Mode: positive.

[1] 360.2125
261.144 161 [C11H21N2O5+ (loss of C5H9NO)]
250.070 40
213.160 295 [C11H21N2O2+]
185.165 544 [C10H21N2O+]
148.060 157 [C5H10NO4+]
124.039 132 [C6H6NO2+]
106.029 85 [C6H4NO+]
86.097 1000 [C5H12N+]
84.081 43 [C5H10N+]
84.045 71 [C4H6NO+]
81.034 43 [C5H5O+]
72.082 924 [C4H10N+]
70.066 38
55.055 82 [C4H7+]
Call: Likely formula C16H29N3O6 ([M+H]+, ion C16H30N3O6+). Class: Polypeptides. Confidence 0.96. Collision energy 27.5.
Possible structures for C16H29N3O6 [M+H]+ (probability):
Ile-Val-Glu, CCC(C)C(N)C(=O)NC(C(=O)NC(CCC(=O)O)C(=O)O)C(C)C 0.48
Leu-Val-Glu, CC(C)CC(N)C(=O)NC(C(=O)NC(CCC(=O)O)C(=O)O)C(C)C 0.06
Val-Ile-Glu, CCC(C)C(NC(=O)C(N)C(C)C)C(=O)NC(CCC(=O)O)C(=O)O 0.04
not listed 0.42

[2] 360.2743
275.200 367 [C18H27O2+ (loss of CH11NO3)]
173.118 1000 [C9H17O3+]
153.127 442 [C10H17O+]
121.101 789 [C9H13+]
109.102 648 [C8H13+]
107.086 513 [C8H11+]
95.086 392 [C7H11+]
93.070 709 [C7H9+]
81.071 461 [C6H9+]
79.055 713 [C6H7+]
71.050 731 [C4H7O+]
69.071 399 [C5H9+]
67.055 777 [C5H7+]
55.055 376 [C4H7+]
Call: Ion formula C19H38NO5+; adduct and structure open. Confidence 1.00. Collision energy 27.5.

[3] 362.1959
313.143 131 [C19H21O4+ (loss of CH7NO)]
259.097 108 [C15H15O4+]
247.097 453 [C14H15O4+]
243.102 207 [C15H15O3+]
241.086 321
231.101 156 [C14H15O3+]
229.086 317 [C14H13O3+]
189.055 140 [C11H9O3+]
187.039 307 [C11H7O3+]
175.039 1000 [C10H7O3+]
147.044 145 [C9H7O2+]
132.102 126
131.049 109 [C9H7O+]
67.055 156 [C5H7+]
Call: Likely formula C20H24O5 ([M+NH4]+, ion C20H28NO5+). Confidence 0.98. Collision energy 27.5.

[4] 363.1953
363.195 1000 [C24H27O3+ (precursor)]
303.139 339 [C21H19O2+ (loss of C3H8O)]
278.166 824 [C20H22O+•]
263.143 383 [C19H19O+]
236.119 284 [C17H16O+•]
235.112 593 [C17H15O+]
221.096 308 [C16H13O+]
207.117 392 [C16H15+]
193.101 267 [C15H13+]
192.094 213 [C15H12+•]
143.086 292 [C11H11+]
95.050 749 [C6H7O+]
81.034 455 [C5H5O+]
67.055 243 [C5H7+]
Call: Ion formula C24H27O3+; adduct and structure open. Confidence 0.96. Collision energy 27.5.

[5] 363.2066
363.207 210 [C23H27N2O2+ (precursor)]
234.150 20
188.071 301 [C11H10NO2+]
177.147 41
176.144 1000 [C12H18N+]
170.060 36
146.097 21
146.060 457 [C9H8NO+]
144.081 111 [C10H10N+]
142.065 24
132.081 28
118.065 288 [C8H8N+]
Call: Best ion formula, uncertain: C23H27N2O2+. Confidence 0.83. Collision energy 27.5.

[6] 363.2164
363.217 279 [C21H31O5+ (precursor)]
271.169 149 [C18H23O2+ (loss of C3H8O3)]
189.112 150 [C9H17O4+]
159.080 478 [C11H11O+]
135.081 136 [C9H11O+]
125.096 159 [C8H13O+]
119.086 1000 [C9H11+]
117.070 121 [C9H9+]
97.102 190 [C7H13+]
91.055 152 [C7H7+]
81.071 137 [C6H9+]
79.055 185 [C6H7+]
67.055 169 [C5H7+]
55.055 259 [C4H7+]
Call: Ion formula C21H31O5+; adduct and structure open. Confidence 1.00. Collision energy 27.5.

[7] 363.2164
363.217 279 [C21H31O5+ (precursor)]
271.169 149 [C18H23O2+ (loss of C3H8O3)]
189.112 150 [C9H17O4+]
159.080 478 [C11H11O+]
135.081 136 [C9H11O+]
125.096 159 [C8H13O+]
119.086 1000 [C9H11+]
117.070 121 [C9H9+]
97.102 190 [C7H13+]
91.055 152 [C7H7+]
81.071 137 [C6H9+]
79.055 185 [C6H7+]
67.055 169 [C5H7+]
55.055 259 [C4H7+]
Call: Ion formula C21H31O5+; adduct and structure open. Confidence 1.00. Collision energy 27.5.

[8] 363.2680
363.268 1000 [C26H35O+ (precursor)]
159.117 131 [C12H15+]
147.117 151 [C11H15+]
145.101 164 [C11H13+]
133.101 178 [C10H13+]
131.086 147 [C10H11+]
119.086 252 [C9H11+]
109.102 166 [C8H13+]
107.086 168 [C8H11+]
105.070 208 [C8H9+]
95.086 224 [C7H11+]
93.070 165 [C7H9+]
91.055 141 [C7H7+]
81.071 137 [C6H9+]
Call: Ion formula C26H35O+; adduct and structure open. Confidence 0.93. Collision energy 27.5.

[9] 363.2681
363.268 1000 [C26H35O+ (precursor)]
319.242 155 [C24H31+ (loss of C2H4O)]
159.117 151 [C12H15+]
147.117 176 [C11H15+]
145.101 177 [C11H13+]
133.101 164 [C10H13+]
131.086 197 [C10H11+]
119.086 255 [C9H11+]
109.102 155 [C8H13+]
105.070 194 [C8H9+]
95.086 225 [C7H11+]
93.070 168 [C7H9+]
91.055 154 [C7H7+]
81.071 143 [C6H9+]
Call: Ion formula C26H35O+; adduct and structure open. Confidence 0.93. Collision energy 27.5.

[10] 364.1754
329.138 312 [C19H21O5+ (loss of H2O + NH3)]
287.128 406 [C17H19O4+ (loss of C2H7NO2)]
245.081 581 [C14H13O4+]
203.071 639 [C12H11O3+]
187.039 412 [C11H7O3+]
175.039 1000 [C10H7O3+]
109.102 402 [C8H13+]
93.071 413 [C7H9+]
91.055 391 [C7H7+]
81.070 348 [C6H9+]
70.066 402
69.940 554
67.055 454 [C5H7+]
55.055 316 [C4H7+]
Call: Ion formula C19H26NO6+; adduct and structure open. Confidence 1.00. Collision energy 27.5.

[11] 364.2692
347.263 42
346.259 728 [C18H36NO5+ (loss of H2O)]
328.248 127 [C18H34NO4+ (loss of 2 H2O)]
310.238 51 [C18H32NO3+ (loss of 3 H2O)]
105.070 53 [C8H9+]
99.081 46 [C6H11O+]
95.086 64 [C7H11+]
93.070 79 [C7H9+]
91.055 80 [C7H7+]
81.071 139 [C6H9+]
79.055 84 [C6H7+]
72.045 52 [C3H6NO+]
67.055 84 [C5H7+]
60.045 1000 [C2H6NO+]
Call: Likely formula C18H37NO6 ([M+H]+, ion C18H38NO6+). Class: Pyrrolidines. Confidence 1.00. Collision energy 27.5.

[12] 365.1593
365.161 812 [C19H25O7+ (precursor)]
347.148 479
261.149 871 [C16H21O3+]
243.138 520 [C16H19O2+]
145.101 502 [C11H13+]
135.117 499 [C10H15+]
119.086 578 [C9H11+]
107.086 1000 [C8H11+]
105.070 786 [C8H9+]
93.070 925 [C7H9+]
91.055 409 [C7H7+]
81.071 449 [C6H9+]
81.034 417 [C5H5O+]
69.034 597 [C4H5O+]
Call: Ion formula C19H25O7+; adduct and structure open. Confidence 0.99. Collision energy 27.5.

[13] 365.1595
365.160 869 [C19H25O7+ (precursor)]
347.148 418
261.149 878 [C16H21O3+]
243.138 627 [C16H19O2+]
163.112 390 [C11H15O+]
145.101 428 [C11H13+]
135.117 513 [C10H15+]
133.101 451 [C10H13+]
119.086 559 [C9H11+]
107.086 1000 [C8H11+]
105.070 745 [C8H9+]
93.070 880 [C7H9+]
81.071 397 [C6H9+]
69.034 590 [C4H5O+]
Call: Ion formula C19H25O7+; adduct and structure open. Confidence 0.99. Collision energy 27.5.

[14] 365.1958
347.185 288 [C20H27O5+ (loss of H2O)]
347.130 332
329.175 564 [C20H25O4+ (loss of 2 H2O)]
293.138 526 [C16H21O5+ (loss of C4H8O)]
291.195 505 [C18H27O3+ (loss of C2H2O3)]
273.148 1000 [C17H21O3+ (loss of C3H8O3)]
261.112 667 [C15H17O4+]
255.138 544 [C17H19O2+]
219.102 796 [C13H15O3+]
93.071 262 [C7H9+]
81.071 275 [C6H9+]
79.055 319 [C6H7+]
69.071 360 [C5H9+]
67.055 344 [C5H7+]
Call: Likely formula C20H28O6 ([M+H]+, ion C20H29O6+). Confidence 0.94. Collision energy 27.5.

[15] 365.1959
347.185 313 [C20H27O5+ (loss of H2O)]
329.174 548 [C20H25O4+ (loss of 2 H2O)]
315.158 132
297.149 155 [C19H21O3+ (loss of CH8O3)]
293.138 330 [C16H21O5+ (loss of C4H8O)]
273.149 1000 [C17H21O3+ (loss of C3H8O3)]
261.112 453 [C15H17O4+]
255.138 653 [C17H19O2+]
219.102 504 [C13H15O3+]
213.091 231
201.091 155 [C13H13O2+]
175.075 143 [C11H11O2+]
81.071 160 [C6H9+]
67.055 132 [C5H7+]
Call: Likely formula C20H28O6 ([M+H]+, ion C20H29O6+). Confidence 0.95. Collision energy 27.5.

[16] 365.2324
273.185 641 [C18H25O2+ (loss of C3H8O3)]
145.101 814 [C11H13+]
143.086 995 [C11H11+]
131.086 939 [C10H11+]
119.086 567 [C9H11+]
117.070 523 [C9H9+]
105.070 842 [C8H9+]
95.086 601 [C7H11+]
93.071 717 [C7H9+]
91.055 1000 [C7H7+]
81.071 906 [C6H9+]
79.055 750 [C6H7+]
67.055 763 [C5H7+]
55.055 513 [C4H7+]
Call: Ion formula C21H33O5+; adduct and structure open. Confidence 1.00. Collision energy 27.5.

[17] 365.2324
365.232 182 [C21H33O5+ (precursor)]
347.222 1000 [C21H31O4+ (loss of H2O)]
243.122 227 [C12H19O5+]
225.112 234 [C12H17O4+]
197.117 213 [C11H17O3+]
127.039 579 [C6H7O3+]
115.039 355 [C5H7O3+]
109.029 169 [C6H5O2+]
99.081 271 [C6H11O+]
95.086 174 [C7H11+]
93.070 155 [C7H9+]
81.071 226 [C6H9+]
71.086 429 [C5H11+]
67.055 237 [C5H7+]
Call: Ion formula C21H33O5+; adduct and structure open. Confidence 0.99. Collision energy 27.5.
Possible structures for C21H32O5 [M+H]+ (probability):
CC(C)=CCC1C(=O)C(C(=O)CC(C)C)=C(O)C1(O)C(=O)CCC(C)C 0.07
CCC(C)C(=O)C1=C(O)C(O)(C(=O)CCC(C)C)C(CC=C(C)C)C1=O 0.06
CCCCCC(=O)C1C(=O)OC2(C)C(=O)C3COC(CCC)CC3CC12 0.03
not listed 0.84

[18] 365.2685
365.269 158 [C22H37O4+ (precursor)]
333.242 435 [C21H33O3+ (loss of CH4O)]
315.231 210 [C21H31O2+ (loss of CH6O2)]
295.133 161
123.117 261 [C9H15+]
121.102 150 [C9H13+]
109.102 425 [C8H13+]
107.086 200 [C8H11+]
95.086 722 [C7H11+]
93.070 294 [C7H9+]
81.071 1000 [C6H9+]
79.055 265 [C6H7+]
67.055 885 [C5H7+]
55.055 124 [C4H7+]
Call: Ion formula C22H37O4+; adduct and structure open. Confidence 0.99. Collision energy 27.5.

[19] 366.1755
231.050 151
159.029 136 [C6H7O5+]
145.050 348 [C6H9O4+]
136.062 289
127.039 676 [C6H7O3+]
109.029 255 [C6H5O2+]
105.019 637 [C3H5O4+]
99.045 148 [C5H7O2+]
97.029 279 [C5H5O2+]
87.008 415 [C3H3O3+]
85.029 1000 [C4H5O2+]
81.034 262 [C5H5O+]
69.034 373 [C4H5O+]
57.034 85 [C3H5O+]
Call: Likely formula C15H24O9 ([M+NH4]+, ion C15H28NO9+). Confidence 0.99. Collision energy 27.5.
Possible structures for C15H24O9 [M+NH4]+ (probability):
CCC=CCCOC1OC(COC(=O)CC(=O)O)C(O)C(O)C1O 0.43
not listed 0.57

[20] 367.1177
367.118 1000 [C21H19O6+ (precursor)]
352.094 187 [C20H16O6+•]
351.086 20 [C20H15O6+ (loss of CH4)]
349.107 40 [C21H17O5+ (loss of H2O)]
337.070 70 [C19H13O6+ (loss of C2H6)]
335.090 39
334.084 47 [C20H14O5+•]
324.099 34 [C19H16O5+•]
323.092 18 [C19H15O5+ (loss of C2H4O)]
311.055 23 [C17H11O6+ (loss of C4H8)]
309.076 38 [C18H13O5+ (loss of C3H6O)]
306.088 31 [C19H14O4+•]
201.055 54 [C12H9O3+]
151.039 46 [C8H7O3+]
Call: Ion formula C21H19O6+; adduct and structure open. Class: Flavonoids. Confidence 0.99. Collision energy 27.5.

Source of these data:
Study organism: Citrus trifoliata
Instrument: Q Exactive
Title: Reference metabolome of Citrus trifoliata, several tissues, redundant spectra removed
